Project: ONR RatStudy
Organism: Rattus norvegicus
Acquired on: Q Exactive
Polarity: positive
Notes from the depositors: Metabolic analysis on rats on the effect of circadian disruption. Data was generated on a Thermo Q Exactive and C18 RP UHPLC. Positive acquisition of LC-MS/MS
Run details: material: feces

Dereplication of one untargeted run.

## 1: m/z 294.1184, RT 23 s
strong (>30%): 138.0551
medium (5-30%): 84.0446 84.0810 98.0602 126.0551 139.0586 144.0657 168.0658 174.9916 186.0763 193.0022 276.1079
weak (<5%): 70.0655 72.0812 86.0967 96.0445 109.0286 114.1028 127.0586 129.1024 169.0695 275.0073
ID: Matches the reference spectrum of N-Acetylmuramic Acid. Formula C11H19NO8, ion [M+H]+, structure OC1OC(CO)C(O)C(OC(C)C(=O)O)C1N=C(C)O. Belongs to Organic oxygen compounds / Organooxygen compounds.
Peaks:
- 276.1079 = C11H18NO7+ (loss of H2O)
- 186.0763 = C8H12NO4+ (loss of C3H8O4)
- 168.0658 = C8H10NO3+ (loss of C3H10O5)
- 144.0657 = C6H10NO3+ (loss of C5H10O5)
- 138.0551 = C7H8NO2+ (loss of C4H12O6)
- 126.0551 = C6H8NO2+ (loss of C5H12O6)
- 109.0286 = C6H5O2+ (loss of C5H15NO6)
- 98.0602 = C5H8NO+ (loss of C6H12O7)
- 96.0445 = C5H6NO+ (loss of C6H14O7)
- 84.0446 = C4H6NO+

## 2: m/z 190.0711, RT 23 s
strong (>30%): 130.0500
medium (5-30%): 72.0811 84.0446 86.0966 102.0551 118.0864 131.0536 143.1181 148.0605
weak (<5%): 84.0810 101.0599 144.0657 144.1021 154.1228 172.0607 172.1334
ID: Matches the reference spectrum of N-acetyl-dl-glutamic acid. Formula C7H11NO5, ion [M+H]+, structure CC(=O)NC(CCC(=O)O)C(=O)O. Belongs to Organic acids and derivatives / Carboxylic acids and derivatives.
Peaks:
- 172.0607 = C7H10NO4+ (loss of H2O)
- 148.0605 = C5H10NO4+ (loss of C2H2O)
- 144.0657 = C6H10NO3+ (loss of CH2O2)
- 130.0500 = C5H8NO3+ (loss of C2H4O2)
- 118.0864 = C5H12NO2+ (loss of C2O3)
- 102.0551 = C4H8NO2+ (loss of C3H4O3)
- 101.0599 = C5H9O2+ (loss of C2H3NO3)
- 84.0810 = C5H10N+ (loss of C2H2O5)
- 84.0446 = C4H6NO+ (loss of C3H6O4)
- 72.0811 = C4H10N+ (loss of C3H2O5)

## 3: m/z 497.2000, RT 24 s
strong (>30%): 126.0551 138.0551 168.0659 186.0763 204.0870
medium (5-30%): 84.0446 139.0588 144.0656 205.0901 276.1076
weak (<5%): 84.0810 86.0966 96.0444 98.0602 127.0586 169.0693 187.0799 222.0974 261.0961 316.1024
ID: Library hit: (NAG)(NAM)-None; C19H32N2O13; [M+H]+; C1(OC2OC(CO)C(O)C(O)C2NC(C)=O)C(CO)OC(O)C(NC(C)=O)C1OC(C)C(=O)O. Compound class: Organooxygen compounds.
Peaks:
- 276.1076 = C11H18NO7+
- 204.0870 = C8H14NO5+ HexNAc oxonium
- 186.0763 = C8H12NO4+
- 168.0659 = C8H10NO3+
- 144.0656 = C6H10NO3+
- 138.0551 = C7H8NO2+
- 126.0551 = C6H8NO2+
- 98.0602 = C5H8NO+
- 84.0446 = C4H6NO+

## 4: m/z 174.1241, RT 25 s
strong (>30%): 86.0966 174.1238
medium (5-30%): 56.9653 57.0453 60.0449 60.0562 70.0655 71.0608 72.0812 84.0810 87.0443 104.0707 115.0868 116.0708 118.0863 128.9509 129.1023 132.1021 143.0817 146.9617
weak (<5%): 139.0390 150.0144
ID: Likely formula C7H15N3O2 ([M+H]+, ion C7H16N3O2+). Likely class: Carboxylic acids and derivatives. Confidence 0.93.
Structure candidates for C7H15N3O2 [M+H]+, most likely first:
- CN=C(NC)NCCCC(=O)O (in silico), p=12%
- none of these, p=88%
Peaks:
- 174.1238 = C7H16N3O2+ (precursor)
- 143.0817 = C6H11N2O2+ (loss of CH5N)
- 132.1021 = C6H14NO2+ (loss of CH2N2)
- 129.1023 = C6H13N2O+ (loss of CH3NO)
- 118.0863 = C5H12NO2+ (loss of C2H4N2)
- 116.0708 = C5H10NO2+ (loss of C2H6N2)
- 115.0868 = C5H11N2O+ (loss of C2H5NO)
- 104.0707 = C4H10NO2+ (loss of C3H6N2)
- 87.0443 = C4H7O2+ (loss of C3H9N3)
- 86.0966 = C5H12N+ (loss of C2H4N2O2)
- 84.0810 = C5H10N+ (loss of C2H6N2O2)
- 72.0812 = C4H10N+ (loss of C3H6N2O2)
- 71.0608 = C3H7N2+ (loss of C4H9NO2)
- 70.0655 = C4H8N+ (loss of C3H8N2O2)
- 60.0449 = C2H6NO+ (loss of C5H10N2O)
- 57.0453 = C2H5N2+ (loss of C5H11NO2)

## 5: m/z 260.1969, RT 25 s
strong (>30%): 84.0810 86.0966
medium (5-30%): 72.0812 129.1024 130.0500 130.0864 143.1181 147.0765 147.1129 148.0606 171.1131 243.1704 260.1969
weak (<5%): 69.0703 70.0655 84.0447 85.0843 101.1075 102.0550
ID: Likely formula C12H25N3O3 ([M+H]+, ion C12H26N3O3+). Likely class: Carboxylic acids and derivatives. Confidence 0.98.
Structure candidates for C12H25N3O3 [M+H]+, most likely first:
- isoleucyl-lysine, CCC(C)C(N)C(=O)NC(CCCCN)C(=O)O, p=17%
- leucyllysine, CC(C)CC(N)C(=O)NC(CCCCN)C(=O)O, p=10%
- H-Lys-Leu-OH, CC(C)CC(NC(=O)C(N)CCCCN)C(=O)O, p=4%
- Lysyl-Isoleucine, CCC(C)C(NC(=O)C(N)CCCCN)C(=O)O, p=4%
- none of these, p=65%
Peaks:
- 260.1969 = C12H26N3O3+ (precursor)
- 243.1704 = C12H23N2O3+ (loss of NH3)
- 171.1131 = C8H15N2O2+ (loss of C4H11NO)
- 147.1129 = C6H15N2O2+ (loss of C6H11NO)
- 147.0765 = C5H11N2O3+ (loss of C7H15N)
- 143.1181 = C7H15N2O+ (loss of C5H11NO2)
- 130.0864 = C6H12NO2+ (loss of C6H14N2O)
- 130.0500 = C5H8NO3+ (loss of C7H18N2)
- 129.1024 = C6H13N2O+ (loss of C6H13NO2)
- 86.0966 = C5H12N+ (loss of C7H14N2O3)
- 84.0810 = C5H10N+ (loss of C7H16N2O3)
- 84.0447 = C4H6NO+ (loss of C8H20N2O2)
- 72.0812 = C4H10N+ (loss of C8H16N2O3)

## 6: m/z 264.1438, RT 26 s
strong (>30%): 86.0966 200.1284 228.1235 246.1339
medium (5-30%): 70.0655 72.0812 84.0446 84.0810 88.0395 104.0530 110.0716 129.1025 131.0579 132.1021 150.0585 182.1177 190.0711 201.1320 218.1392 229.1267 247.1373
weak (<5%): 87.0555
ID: Likely formula C11H21NO6 ([M+H]+, ion C11H22NO6+). Likely class: Carboxylic acids and derivatives. Confidence 0.97.
Structure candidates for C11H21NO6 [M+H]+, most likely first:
- CC(C)CC(NCC(=O)C(O)C(O)CO)C(=O)O, p=19%
- CC(C)CC(NCC1(O)OCC(O)C1O)C(=O)O (in silico), p=6%
- none of these, p=75%
Peaks:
- 246.1339 = C11H20NO5+ (loss of H2O)
- 228.1235 = C11H18NO4+ (loss of 2 H2O)
- 218.1392 = C10H20NO4+ (loss of CH2O2)
- 200.1284 = C10H18NO3+ (loss of CH2O2 + H2O)
- 190.0711 = C7H12NO5+ (loss of C4H10O)
- 182.1177 = C10H16NO2+ (loss of CH6O4)
- 132.1021 = C6H14NO2+ (loss of C5H8O4)
- 88.0395 = C3H6NO2+ (loss of C8H16O4)
- 86.0966 = C5H12N+ (loss of C6H10O6)
- 84.0810 = C5H10N+ (loss of C6H12O6)
- 84.0446 = C4H6NO+ (loss of C7H16O5)
- 72.0812 = C4H10N+ (loss of C7H12O6)
- 70.0655 = C4H8N+ (loss of C7H14O6)

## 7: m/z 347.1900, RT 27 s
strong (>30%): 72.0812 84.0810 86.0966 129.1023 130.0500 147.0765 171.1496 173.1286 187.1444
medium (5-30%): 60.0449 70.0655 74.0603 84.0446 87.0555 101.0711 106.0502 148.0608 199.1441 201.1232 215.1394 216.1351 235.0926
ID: Likely formula C14H26N4O6 ([M+H]+, ion C14H27N4O6+). Confidence 0.99.
Peaks:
- 235.0926 = C8H15N2O6+ (loss of C6H12N2)
- 216.1351 = C9H18N3O3+ (loss of C5H9NO3)
- 215.1394 = C10H19N2O3+ (loss of C4H8N2O3)
- 201.1232 = C9H17N2O3+ (loss of C5H10N2O3)
- 199.1441 = C10H19N2O2+ (loss of C4H8N2O4)
- 187.1444 = C9H19N2O2+ (loss of C5H8N2O4)
- 173.1286 = C8H17N2O2+ (loss of C6H10N2O4)
- 171.1496 = C9H19N2O+ (loss of C5H8N2O5)
- 148.0608 = C5H10NO4+ (loss of C9H17N3O2)
- 147.0765 = C5H11N2O3+
- 130.0500 = C5H8NO3+
- 129.1023 = C6H13N2O+
- 106.0502 = C3H8NO3+
- 101.0711 = C4H9N2O+
- 87.0555 = C3H7N2O+
- 86.0966 = C5H12N+
- 84.0810 = C5H10N+
- 84.0446 = C4H6NO+
- 74.0603 = C3H8NO+
- 72.0812 = C4H10N+
- 70.0655 = C4H8N+
- 60.0449 = C2H6NO+

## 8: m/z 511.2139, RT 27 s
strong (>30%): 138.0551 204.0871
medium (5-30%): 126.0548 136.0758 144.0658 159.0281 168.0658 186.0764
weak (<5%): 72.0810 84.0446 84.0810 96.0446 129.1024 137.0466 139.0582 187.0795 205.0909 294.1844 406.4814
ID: Likely formula C20H34N2O13 ([M+H]+, ion C20H35N2O13+). Likely class: Organooxygen compounds. Confidence 0.96.
Peaks:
- 204.0871 = C8H14NO5+
- 186.0764 = C8H12NO4+
- 168.0658 = C8H10NO3+
- 159.0281 = C6H7O5+
- 144.0658 = C6H10NO3+
- 138.0551 = C7H8NO2+
- 136.0758 = C8H10NO+
- 126.0548 = C6H8NO2+
- 84.0446 = C4H6NO+

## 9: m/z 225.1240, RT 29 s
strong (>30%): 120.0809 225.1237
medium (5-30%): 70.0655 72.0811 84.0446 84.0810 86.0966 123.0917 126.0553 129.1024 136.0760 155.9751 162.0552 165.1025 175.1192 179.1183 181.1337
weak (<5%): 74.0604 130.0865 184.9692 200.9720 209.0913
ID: Likely formula C11H16N2O3 ([M+H]+, ion C11H17N2O3+). Confidence 0.81.
Peaks:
- 225.1237 = C11H17N2O3+ (precursor)
- 209.0913 = C10H13N2O3+ (loss of CH4)
- 181.1337 = C10H17N2O+ (loss of CO2)
- 179.1183 = C10H15N2O+ (loss of CH2O2)
- 165.1025 = C9H13N2O+ (loss of C2H4O2)
- 162.0552 = C9H8NO2+ (loss of C2H9NO)
- 136.0760 = C8H10NO+ (loss of C3H7NO2)
- 130.0865 = C6H12NO2+ (loss of C5H5NO)
- 129.1024 = C6H13N2O+ (loss of C5H4O2)
- 126.0553 = C6H8NO2+ (loss of C5H9NO)
- 123.0917 = C7H11N2+ (loss of C4H6O3)
- 120.0809 = C8H10N+ (loss of C3H7NO3)
- 86.0966 = C5H12N+ (loss of C6H5NO3)
- 84.0810 = C5H10N+ (loss of C6H7NO3)
- 84.0446 = C4H6NO+ (loss of C7H11NO2)
- 74.0604 = C3H8NO+ (loss of C8H9NO2)
- 72.0811 = C4H10N+ (loss of C7H7NO3)
- 70.0655 = C4H8N+ (loss of C7H9NO3)

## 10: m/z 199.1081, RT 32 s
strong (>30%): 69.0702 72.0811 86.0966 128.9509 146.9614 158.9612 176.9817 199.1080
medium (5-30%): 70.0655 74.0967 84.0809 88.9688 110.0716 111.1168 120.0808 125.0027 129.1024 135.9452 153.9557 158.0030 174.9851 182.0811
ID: Composition C9H15N2O3+; not identified further. Likely class: Carboxylic acids and derivatives. Confidence 0.99.
Peaks:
- 199.1080 = C9H15N2O3+ (precursor)
- 182.0811 = C9H12NO3+ (loss of NH3)
- 129.1024 = C6H13N2O+ (loss of C3H2O2)
- 120.0808 = C8H10N+ (loss of CH5NO3)
- 111.1168 = C8H15+ (loss of CN2O3)
- 86.0966 = C5H12N+ (loss of C4H3NO3)
- 84.0809 = C5H10N+ (loss of C4H5NO3)
- 74.0967 = C4H12N+ (loss of C5H3NO3)
- 72.0811 = C4H10N+ (loss of C5H5NO3)
- 70.0655 = C4H8N+ (loss of C5H7NO3)
- 69.0702 = C5H9+ (loss of C4H6N2O3)

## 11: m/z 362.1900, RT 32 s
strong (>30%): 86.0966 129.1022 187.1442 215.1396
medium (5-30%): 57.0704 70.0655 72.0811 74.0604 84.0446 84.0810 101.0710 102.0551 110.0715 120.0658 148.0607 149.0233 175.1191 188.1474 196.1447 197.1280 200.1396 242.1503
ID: Likely formula C15H27N3O7 ([M+H]+, ion C15H28N3O7+). Likely class: Polypeptides. Confidence 0.94.
Structure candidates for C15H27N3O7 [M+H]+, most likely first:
- Leu-Thr-Glu, CC(C)CC(N)C(=O)NC(C(=O)NC(CCC(=O)O)C(=O)O)C(C)O, p=12%
- Ile-Thr-Glu, CCC(C)C(N)C(=O)NC(C(=O)NC(CCC(=O)O)C(=O)O)C(C)O, p=9%
- none of these, p=79%
Peaks:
- 242.1503 = C11H20N3O3+ (loss of C4H8O4)
- 215.1396 = C10H19N2O3+ (loss of C5H9NO4)
- 200.1396 = C9H18N3O2+ (loss of C6H10O5)
- 197.1280 = C10H17N2O2+ (loss of C5H11NO5)
- 196.1447 = C10H18N3O+ (loss of C5H10O6)
- 187.1442 = C9H19N2O2+ (loss of C6H9NO5)
- 149.0233 = C8H5O3+
- 148.0607 = C5H10NO4+
- 129.1022 = C6H13N2O+
- 120.0658 = C4H10NO3+
- 110.0715 = C5H8N3+
- 102.0551 = C4H8NO2+
- 101.0710 = C4H9N2O+
- 86.0966 = C5H12N+
- 84.0810 = C5H10N+
- 84.0446 = C4H6NO+
- 74.0604 = C3H8NO+
- 72.0811 = C4H10N+
- 70.0655 = C4H8N+
- 57.0704 = C4H9+

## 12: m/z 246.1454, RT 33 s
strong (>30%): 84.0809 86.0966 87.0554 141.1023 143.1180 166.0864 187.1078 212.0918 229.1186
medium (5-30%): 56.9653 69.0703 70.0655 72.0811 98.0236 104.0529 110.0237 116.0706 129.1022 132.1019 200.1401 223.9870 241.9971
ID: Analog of aspartylleucine (CC(C)CC(NC(=O)C(N)CC(=O)O)C(=O)O); mass difference -0.9840, +HN -O. 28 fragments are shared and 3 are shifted. That gives C10H19N3O4 ([M+H]+). The link is tentative.
Peaks:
- 229.1186 = C10H17N2O4+ (loss of NH3)
- 200.1401 = C9H18N3O2+ (loss of CH2O2)
- 187.1078 = C8H15N2O3+ (loss of C2H5NO)
- 166.0864 = C9H12NO2+ (loss of CH8N2O2)
- 143.1180 = C7H15N2O+ (loss of C3H5NO3)
- 141.1023 = C7H13N2O+ (loss of C3H7NO3)
- 132.1019 = C6H14NO2+ (loss of C4H6N2O2)
- 129.1022 = C6H13N2O+ (loss of C4H7NO3)
- 116.0706 = C5H10NO2+ (loss of C5H10N2O2)
- 110.0237 = C5H4NO2+ (loss of C5H16N2O2)
- 98.0236 = C4H4NO2+ (loss of C6H16N2O2)
- 87.0554 = C3H7N2O+ (loss of C7H13NO3)
- 86.0966 = C5H12N+ (loss of C5H8N2O4)
- 84.0809 = C5H10N+ (loss of C5H10N2O4)
- 72.0811 = C4H10N+ (loss of C6H10N2O4)
- 70.0655 = C4H8N+ (loss of C6H12N2O4)
- 69.0703 = C5H9+ (loss of C5H11N3O4)

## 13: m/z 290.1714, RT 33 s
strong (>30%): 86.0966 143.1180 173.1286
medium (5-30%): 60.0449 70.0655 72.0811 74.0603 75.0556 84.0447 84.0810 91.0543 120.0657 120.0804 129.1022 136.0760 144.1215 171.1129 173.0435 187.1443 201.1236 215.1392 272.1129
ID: Likely formula C12H23N3O5 ([M+H]+, ion C12H24N3O5+). Confidence 0.96.
Structure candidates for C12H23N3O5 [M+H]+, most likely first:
- Gly-Ile-Thr, CCC(C)C(NC(=O)CN)C(=O)NC(C(=O)O)C(C)O, p=23%
- Gly-Leu-Thr, CC(C)CC(NC(=O)CN)C(=O)NC(C(=O)O)C(C)O, p=5%
- none of these, p=72%
Peaks:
- 215.1392 = C10H19N2O3+ (loss of C2H5NO2)
- 201.1236 = C9H17N2O3+ (loss of C3H7NO2)
- 187.1443 = C9H19N2O2+ (loss of C3H5NO3)
- 173.1286 = C8H17N2O2+ (loss of C4H7NO3)
- 171.1129 = C8H15N2O2+ (loss of C4H9NO3)
- 143.1180 = C7H15N2O+ (loss of C5H9NO4)
- 136.0760 = C8H10NO+ (loss of C4H14N2O4)
- 129.1022 = C6H13N2O+ (loss of C6H11NO4)
- 120.0804 = C8H10N+ (loss of C4H14N2O5)
- 120.0657 = C4H10NO3+ (loss of C8H14N2O2)
- 91.0543 = C7H7+ (loss of C5H17N3O5)
- 86.0966 = C5H12N+
- 84.0810 = C5H10N+
- 84.0447 = C4H6NO+
- 75.0556 = C2H7N2O+
- 74.0603 = C3H8NO+
- 72.0811 = C4H10N+
- 70.0655 = C4H8N+
- 60.0449 = C2H6NO+

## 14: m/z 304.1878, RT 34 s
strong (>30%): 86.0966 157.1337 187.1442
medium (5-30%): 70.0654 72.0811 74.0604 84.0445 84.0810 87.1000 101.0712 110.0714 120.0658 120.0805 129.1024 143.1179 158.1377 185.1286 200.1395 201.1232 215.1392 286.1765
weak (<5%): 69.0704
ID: Likely formula C13H25N3O5 ([M+H]+, ion C13H26N3O5+). Likely class: Polypeptides. Confidence 1.00.
Structure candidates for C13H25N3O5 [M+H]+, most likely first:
- Ile-Ala-Thr, CCC(C)C(N)C(=O)NC(C)C(=O)NC(C(=O)O)C(C)O, p=24%
- Leu-Ala-Thr, CC(C)CC(N)C(=O)NC(C)C(=O)NC(C(=O)O)C(C)O, p=6%
- none of these, p=70%
Peaks:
- 286.1765 = C13H24N3O4+ (loss of H2O)
- 215.1392 = C10H19N2O3+ (loss of C3H7NO2)
- 201.1232 = C9H17N2O3+ (loss of C4H9NO2)
- 200.1395 = C9H18N3O2+ (loss of C4H8O3)
- 187.1442 = C9H19N2O2+ (loss of C4H7NO3)
- 185.1286 = C9H17N2O2+ (loss of C4H9NO3)
- 157.1337 = C8H17N2O+ (loss of C5H9NO4)
- 143.1179 = C7H15N2O+ (loss of C6H11NO4)
- 129.1024 = C6H13N2O+ (loss of C7H13NO4)
- 120.0805 = C8H10N+ (loss of C5H16N2O5)
- 120.0658 = C4H10NO3+ (loss of C9H16N2O2)
- 110.0714 = C5H8N3+ (loss of C8H18O5)
- 101.0712 = C4H9N2O+
- 86.0966 = C5H12N+
- 84.0810 = C5H10N+
- 84.0445 = C4H6NO+
- 74.0604 = C3H8NO+
- 72.0811 = C4H10N+
- 70.0654 = C4H8N+
- 69.0704 = C5H9+

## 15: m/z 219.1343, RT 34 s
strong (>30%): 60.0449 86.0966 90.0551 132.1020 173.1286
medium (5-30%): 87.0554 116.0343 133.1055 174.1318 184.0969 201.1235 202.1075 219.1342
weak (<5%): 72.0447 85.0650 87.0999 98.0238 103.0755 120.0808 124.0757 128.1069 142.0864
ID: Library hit: Serylleucine; C9H18N2O4; [M+H]+; CC(C)CC(NC(=O)C(N)CO)C(=O)O. No standard was run, so an isomer is possible. (Carboxylic acids and derivatives).
Peaks:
- 219.1342 = C9H19N2O4+ (precursor)
- 202.1075 = C9H16NO4+ (loss of NH3)
- 201.1235 = C9H17N2O3+ (loss of H2O)
- 184.0969 = C9H14NO3+ (loss of H2O + NH3)
- 173.1286 = C8H17N2O2+ (loss of CH2O2)
- 132.1020 = C6H14NO2+ (loss of C3H5NO2)
- 128.1069 = C7H14NO+ (loss of C2H5NO3)
- 90.0551 = C3H8NO2+ (loss of C6H11NO2)
- 87.0554 = C3H7N2O+ (loss of C6H12O3)
- 86.0966 = C5H12N+ (loss of C4H7NO4)
- 60.0449 = C2H6NO+ (loss of C7H13NO3)

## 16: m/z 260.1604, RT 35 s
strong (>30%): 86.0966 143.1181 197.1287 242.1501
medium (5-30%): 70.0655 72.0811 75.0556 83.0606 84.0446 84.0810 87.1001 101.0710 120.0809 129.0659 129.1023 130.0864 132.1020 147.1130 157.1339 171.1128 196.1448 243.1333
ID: Likely formula C11H21N3O4 ([M+H]+, ion C11H22N3O4+). Confidence 0.98.
Peaks:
- 243.1333 = C11H19N2O4+ (loss of NH3)
- 242.1501 = C11H20N3O3+ (loss of H2O)
- 197.1287 = C10H17N2O2+ (loss of CH5NO2)
- 196.1448 = C10H18N3O+ (loss of CH2O2 + H2O)
- 171.1128 = C8H15N2O2+ (loss of C3H7NO2)
- 157.1339 = C8H17N2O+ (loss of C3H5NO3)
- 147.1130 = C6H15N2O2+ (loss of C5H7NO2)
- 143.1181 = C7H15N2O+ (loss of C4H7NO3)
- 132.1020 = C6H14NO2+ (loss of C5H8N2O2)
- 130.0864 = C6H12NO2+ (loss of C5H10N2O2)
- 129.1023 = C6H13N2O+ (loss of C5H9NO3)
- 129.0659 = C5H9N2O2+ (loss of C6H13NO2)
- 120.0809 = C8H10N+ (loss of C3H12N2O4)
- 101.0710 = C4H9N2O+ (loss of C7H13NO3)
- 86.0966 = C5H12N+ (loss of C6H10N2O4)
- 84.0810 = C5H10N+ (loss of C6H12N2O4)
- 84.0446 = C4H6NO+ (loss of C7H16N2O3)
- 83.0606 = C4H7N2+ (loss of C7H15NO4)
- 75.0556 = C2H7N2O+ (loss of C9H15NO3)
- 72.0811 = C4H10N+ (loss of C7H12N2O4)
- 70.0655 = C4H8N+ (loss of C7H14N2O4)

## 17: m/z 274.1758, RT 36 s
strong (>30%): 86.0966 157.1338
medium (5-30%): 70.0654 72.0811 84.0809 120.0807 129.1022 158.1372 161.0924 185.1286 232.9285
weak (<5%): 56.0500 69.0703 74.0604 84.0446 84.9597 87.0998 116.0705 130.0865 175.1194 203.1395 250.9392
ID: Likely formula C12H23N3O4 ([M+H]+, ion C12H24N3O4+). Likely class: Polypeptides. Confidence 0.99.
Structure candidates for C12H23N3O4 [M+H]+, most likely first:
- Ile-Ala-Ala, CCC(C)C(N)C(=O)NC(C)C(=O)NC(C)C(=O)O, p=15%
- Leu-Ala-Ala, CC(C)CC(N)C(=O)NC(C)C(=O)NC(C)C(=O)O, p=11%
- none of these, p=74%
Peaks:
- 185.1286 = C9H17N2O2+ (loss of C3H7NO2)
- 161.0924 = C6H13N2O3+ (loss of C6H11NO)
- 157.1338 = C8H17N2O+ (loss of C4H7NO3)
- 129.1022 = C6H13N2O+ (loss of C6H11NO3)
- 120.0807 = C8H10N+ (loss of C4H14N2O4)
- 86.0966 = C5H12N+ (loss of C7H12N2O4)
- 84.0809 = C5H10N+ (loss of C7H14N2O4)
- 72.0811 = C4H10N+
- 70.0654 = C4H8N+

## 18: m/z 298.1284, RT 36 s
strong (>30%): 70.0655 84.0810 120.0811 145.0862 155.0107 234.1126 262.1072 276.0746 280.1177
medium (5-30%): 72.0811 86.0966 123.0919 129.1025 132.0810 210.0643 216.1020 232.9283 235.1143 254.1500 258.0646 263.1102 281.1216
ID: Likely formula C14H19NO6 ([M+H]+, ion C14H20NO6+). Likely class: Carboxylic acids and derivatives. Confidence 0.95.
Structure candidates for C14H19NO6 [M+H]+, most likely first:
- O=C(O)C(Cc1ccccc1)NCC(=O)C(O)C(O)CO, p=9%
- O=C(O)C(Cc1ccccc1)NCC1(O)OCC(O)C1O, p=6%
- none of these, p=85%
Peaks:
- 280.1177 = C14H18NO5+ (loss of H2O)
- 262.1072 = C14H16NO4+ (loss of 2 H2O)
- 234.1126 = C13H16NO3+ (loss of CH2O2 + H2O)
- 216.1020 = C13H14NO2+ (loss of CH6O4)
- 145.0862 = C7H13O3+ (loss of C7H7NO3)
- 132.0810 = C9H10N+ (loss of C5H10O6)
- 120.0811 = C8H10N+ (loss of C6H10O6)
- 86.0966 = C5H12N+
- 84.0810 = C5H10N+
- 72.0811 = C4H10N+
- 70.0655 = C4H8N+

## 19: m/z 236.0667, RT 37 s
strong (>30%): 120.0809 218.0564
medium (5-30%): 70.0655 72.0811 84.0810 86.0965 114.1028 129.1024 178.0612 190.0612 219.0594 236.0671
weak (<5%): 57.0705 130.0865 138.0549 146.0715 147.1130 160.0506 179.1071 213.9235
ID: Likely formula C10H9N3O4 ([M+H]+, ion C10H10N3O4+). Confidence 0.72.
Peaks:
- 236.0671 = C10H10N3O4+ (precursor)
- 218.0564 = C10H8N3O3+ (loss of H2O)
- 190.0612 = C9H8N3O2+ (loss of CH2O2)
- 178.0612 = C8H8N3O2+ (loss of C2H2O2)
- 120.0809 = C8H10N+ (loss of C2N2O4)

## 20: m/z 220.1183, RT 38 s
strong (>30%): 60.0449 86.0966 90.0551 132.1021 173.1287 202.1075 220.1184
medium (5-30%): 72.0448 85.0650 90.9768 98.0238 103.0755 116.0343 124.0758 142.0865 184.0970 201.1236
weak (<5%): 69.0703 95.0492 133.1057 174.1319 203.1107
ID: [M+H]+ of C9H17NO5. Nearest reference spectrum pantothenic acid, CC(C)(CO)C(O)C(=O)NCCC(=O)O; the fit is partial, so an isomer is as likely. Belongs to Organic oxygen compounds / Organooxygen compounds.
Peaks:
- 220.1184 = C9H18NO5+ (precursor)
- 202.1075 = C9H16NO4+ (loss of H2O)
- 184.0970 = C9H14NO3+ (loss of 2 H2O)
- 142.0865 = C7H12NO2+ (loss of C2H6O3)
- 124.0758 = C7H10NO+ (loss of C2H8O4)
- 116.0343 = C4H6NO3+ (loss of C5H12O2)
- 103.0755 = C5H11O2+ (loss of C4H7NO3)
- 98.0238 = C4H4NO2+ (loss of C5H14O3)
- 95.0492 = C6H7O+ (loss of C3H11NO4)
- 90.0551 = C3H8NO2+ (loss of C6H10O3)
- 86.0966 = C5H12N+ (loss of C4H6O5)
- 85.0650 = C5H9O+ (loss of C4H9NO4)
- 72.0448 = C3H6NO+ (loss of C6H12O4)
- 69.0703 = C5H9+ (loss of C4H9NO5)

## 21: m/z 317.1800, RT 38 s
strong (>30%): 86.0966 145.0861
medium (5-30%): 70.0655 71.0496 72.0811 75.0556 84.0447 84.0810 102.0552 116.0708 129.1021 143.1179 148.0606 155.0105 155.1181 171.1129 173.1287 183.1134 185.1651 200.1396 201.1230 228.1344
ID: Likely formula C13H24N4O5 ([M+H]+, ion C13H25N4O5+). Confidence 0.97.
Peaks:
- 228.1344 = C10H18N3O3+ (loss of C3H7NO2)
- 201.1230 = C9H17N2O3+ (loss of C4H8N2O2)
- 200.1396 = C9H18N3O2+ (loss of C4H7NO3)
- 185.1651 = C10H21N2O+ (loss of C3H4N2O4)
- 183.1134 = C9H15N2O2+ (loss of C4H10N2O3)
- 173.1287 = C8H17N2O2+ (loss of C5H8N2O3)
- 171.1129 = C8H15N2O2+ (loss of C5H10N2O3)
- 155.1181 = C8H15N2O+ (loss of C5H10N2O4)
- 148.0606 = C5H10NO4+ (loss of C8H15N3O)
- 145.0861 = C7H13O3+ (loss of C6H12N4O2)
- 143.1179 = C7H15N2O+ (loss of C6H10N2O4)
- 129.1021 = C6H13N2O+ (loss of C7H12N2O4)
- 116.0708 = C5H10NO2+
- 102.0552 = C4H8NO2+
- 86.0966 = C5H12N+
- 84.0810 = C5H10N+
- 84.0447 = C4H6NO+
- 75.0556 = C2H7N2O+
- 72.0811 = C4H10N+
- 71.0496 = C4H7O+
- 70.0655 = C4H8N+

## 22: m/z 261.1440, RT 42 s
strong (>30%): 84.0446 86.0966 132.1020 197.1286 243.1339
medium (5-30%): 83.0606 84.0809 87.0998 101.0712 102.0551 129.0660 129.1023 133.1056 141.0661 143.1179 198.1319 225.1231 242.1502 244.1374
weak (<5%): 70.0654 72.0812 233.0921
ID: Likely formula C11H20N2O5 ([M+H]+, ion C11H21N2O5+). Likely class: Carboxylic acids and derivatives. Confidence 0.98.
Structure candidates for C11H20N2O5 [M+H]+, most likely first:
- glutamylisoleucine, CCC(C)C(NC(=O)C(N)CCC(=O)O)C(=O)O, p=43%
- Glu-Leu, CC(C)CC(NC(=O)C(N)CCC(=O)O)C(=O)O, p=3%
- gamma-Glu-Ile, CCC(C)C(NC(=O)CCC(N)C(=O)O)C(=O)O, p=3%
- none of these, p=51%
Peaks:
- 243.1339 = C11H19N2O4+ (loss of H2O)
- 225.1231 = C11H17N2O3+ (loss of 2 H2O)
- 197.1286 = C10H17N2O2+ (loss of CH2O2 + H2O)
- 143.1179 = C7H15N2O+ (loss of C4H6O4)
- 141.0661 = C6H9N2O2+ (loss of C5H12O3)
- 132.1020 = C6H14NO2+ (loss of C5H7NO3)
- 129.1023 = C6H13N2O+ (loss of C5H8O4)
- 129.0660 = C5H9N2O2+ (loss of C6H12O3)
- 102.0551 = C4H8NO2+ (loss of C7H13NO3)
- 101.0712 = C4H9N2O+ (loss of C7H12O4)
- 86.0966 = C5H12N+ (loss of C6H9NO5)
- 84.0809 = C5H10N+ (loss of C6H11NO5)
- 84.0446 = C4H6NO+ (loss of C7H15NO4)
- 83.0606 = C4H7N2+ (loss of C7H14O5)
- 72.0812 = C4H10N+ (loss of C7H11NO5)
- 70.0654 = C4H8N+ (loss of C7H13NO5)

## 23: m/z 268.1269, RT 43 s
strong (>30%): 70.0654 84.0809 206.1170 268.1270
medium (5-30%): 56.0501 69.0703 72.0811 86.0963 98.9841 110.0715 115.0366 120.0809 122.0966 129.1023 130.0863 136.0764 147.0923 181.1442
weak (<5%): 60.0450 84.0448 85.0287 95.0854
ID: Likely formula C10H19N3O4 ([M+Na]+, ion C10H19N3NaO4+). Likely class: Carboxylic acids and derivatives. This ion alone may not settle the call. Confidence 0.93.
Peaks:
- 268.1270 = C10H19N3NaO4+ (precursor)
- 147.0923 = C9H11N2+ (loss of CH8NNaO4)
- 136.0764 = C8H10NO+ (loss of C2H9N2NaO3)
- 130.0863 = C6H12NO2+ (loss of C4H7N2NaO2)
- 129.1023 = C6H13N2O+ (loss of C4H6NNaO3)
- 122.0966 = C8H12N+ (loss of C2H7N2NaO4)
- 120.0809 = C8H10N+ (loss of C2H9N2NaO4)
- 115.0366 = C3H8NaO3+ (loss of C7H11N3O)
- 110.0715 = C5H8N3+ (loss of C5H11NaO4)
- 95.0854 = C7H11+ (loss of C3H8N3NaO4)
- 86.0963 = C5H12N+ (loss of C5H7N2NaO4)
- 85.0287 = C4H5O2+ (loss of C6H14N3NaO2)
- 84.0809 = C5H10N+ (loss of C5H9N2NaO4)
- 84.0448 = C4H6NO+ (loss of C6H13N2NaO3)
- 72.0811 = C4H10N+ (loss of C6H9N2NaO4)
- 70.0654 = C4H8N+ (loss of C6H11N2NaO4)
- 69.0703 = C5H9+ (loss of C5H10N3NaO4)
- 60.0450 = C2H6NO+
- 56.0501 = C3H6N+

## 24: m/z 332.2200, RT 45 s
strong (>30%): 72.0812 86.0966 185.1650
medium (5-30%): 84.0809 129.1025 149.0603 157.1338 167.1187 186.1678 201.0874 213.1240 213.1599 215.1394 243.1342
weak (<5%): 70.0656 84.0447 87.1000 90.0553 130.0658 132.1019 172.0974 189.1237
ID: Likely formula C15H29N3O5 ([M+H]+, ion C15H30N3O5+). Confidence 0.96.
Structure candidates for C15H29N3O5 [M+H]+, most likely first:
- Leu-Val-Thr, CC(C)CC(N)C(=O)NC(C(=O)NC(C(=O)O)C(C)O)C(C)C, p=9%
- Ile-Val-Thr, CCC(C)C(N)C(=O)NC(C(=O)NC(C(=O)O)C(C)O)C(C)C, p=3%
- none of these, p=88%
Peaks:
- 243.1342 = C11H19N2O4+ (loss of C4H11NO)
- 215.1394 = C10H19N2O3+ (loss of C5H11NO2)
- 213.1599 = C11H21N2O2+ (loss of C4H9NO3)
- 213.1240 = C10H17N2O3+ (loss of C5H13NO2)
- 201.0874 = C8H13N2O4+ (loss of C7H17NO)
- 185.1650 = C10H21N2O+ (loss of C5H9NO4)
- 167.1187 = C9H15N2O+ (loss of C6H15NO4)
- 157.1338 = C8H17N2O+ (loss of C7H13NO4)
- 149.0603 = C9H9O2+ (loss of C6H21N3O3)
- 129.1025 = C6H13N2O+
- 86.0966 = C5H12N+
- 84.0809 = C5H10N+
- 72.0812 = C4H10N+

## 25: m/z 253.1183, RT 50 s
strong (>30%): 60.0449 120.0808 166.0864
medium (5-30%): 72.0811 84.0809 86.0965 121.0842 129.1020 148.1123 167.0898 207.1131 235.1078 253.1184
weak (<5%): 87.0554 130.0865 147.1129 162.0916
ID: Putatively Ser-phe (C12H16N2O4, [M+H]+): NC(CO)C(=O)NC(Cc1ccccc1)C(=O)O. Belongs to Organic acids and derivatives > Carboxylic acids and derivatives.
Peaks:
- 253.1184 = C12H17N2O4+ (precursor)
- 235.1078 = C12H15N2O3+ (loss of H2O)
- 207.1131 = C11H15N2O2+ (loss of CH2O2)
- 166.0864 = C9H12NO2+ (loss of C3H5NO2)
- 162.0916 = C10H12NO+ (loss of C2H5NO3)
- 130.0865 = C6H12NO2+ (loss of C6H5NO2)
- 129.1020 = C6H13N2O+ (loss of C6H4O3)
- 120.0808 = C8H10N+ phenylalanine immonium
- 87.0554 = C3H7N2O+ (loss of C9H10O3)
- 86.0965 = C5H12N+ (loss of C7H5NO4)
- 84.0809 = C5H10N+ (loss of C7H7NO4)
- 72.0811 = C4H10N+ (loss of C8H7NO4)
- 60.0449 = C2H6NO+ (loss of C10H11NO3)
